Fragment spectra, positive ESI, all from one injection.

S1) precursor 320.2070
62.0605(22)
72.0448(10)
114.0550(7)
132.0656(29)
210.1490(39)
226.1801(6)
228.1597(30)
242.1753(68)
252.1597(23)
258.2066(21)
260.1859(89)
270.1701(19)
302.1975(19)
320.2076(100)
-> Ion C15H30NO6+, likely [M+H]+ of C15H29NO6; structure open. Estimated probability 0.91. RT 3.0 min.
Peak assignments: 62.0605 C2H8NO+; 72.0448 C3H6NO+; 114.0550 C5H8NO2+; 132.0656 C5H10NO3+; 210.1490 C12H20NO2+; 226.1801 C13H24NO2+; 228.1597 C12H22NO3+; 242.1753 C13H24NO3+; 252.1597 C14H22NO3+; 258.2066 C14H28NO3+; 260.1859 C13H26NO4+; 270.1701 C14H24NO4+; 320.2076 C15H30NO6+ (precursor)

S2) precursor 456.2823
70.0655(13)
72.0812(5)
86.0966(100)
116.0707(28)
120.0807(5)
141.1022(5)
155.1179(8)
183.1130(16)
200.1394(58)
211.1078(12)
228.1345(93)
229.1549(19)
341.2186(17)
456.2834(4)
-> Ion C21H38N5O6+, likely [M+H]+ of C21H37N5O6; structure open. Estimated probability 0.98. RT 3.0 min.
Peak assignments: 70.0655 C4H8N+; 72.0812 C4H10N+; 86.0966 C5H12N+; 116.0707 C5H10NO2+; 120.0807 C8H10N+; 141.1022 C7H13N2O+; 155.1179 C8H15N2O+; 183.1130 C9H15N2O2+; 200.1394 C9H18N3O2+; 211.1078 C10H15N2O3+; 228.1345 C10H18N3O3+; 229.1549 C11H21N2O3+; 341.2186 C16H29N4O4+; 456.2834 C21H38N5O6+ (precursor)

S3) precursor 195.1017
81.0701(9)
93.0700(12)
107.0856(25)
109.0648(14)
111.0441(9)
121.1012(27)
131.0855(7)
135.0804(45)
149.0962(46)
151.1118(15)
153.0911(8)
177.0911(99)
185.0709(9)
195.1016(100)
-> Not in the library, but it fragments like Terrecyclic Acid (C=C1C(=O)CC2C3CCC(C(=O)O)C12CC3(C)C) offset by -54.0470 = -C4H6. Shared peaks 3, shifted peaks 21. So [M+H]+ of C11H14O3. Treat the relationship as a lead only. RT 3.0 min.
Peak assignments: 81.0701 C6H9+; 93.0700 C7H9+; 107.0856 C8H11+; 109.0648 C7H9O+; 111.0441 C6H7O2+; 135.0804 C9H11O+; 149.0962 C10H13O+; 153.0911 C9H13O2+; 177.0911 C11H13O2+; 195.1016 C11H15O3+ (precursor)

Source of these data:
Source given for the study: environmental samples
Instrument: Q Exactive
This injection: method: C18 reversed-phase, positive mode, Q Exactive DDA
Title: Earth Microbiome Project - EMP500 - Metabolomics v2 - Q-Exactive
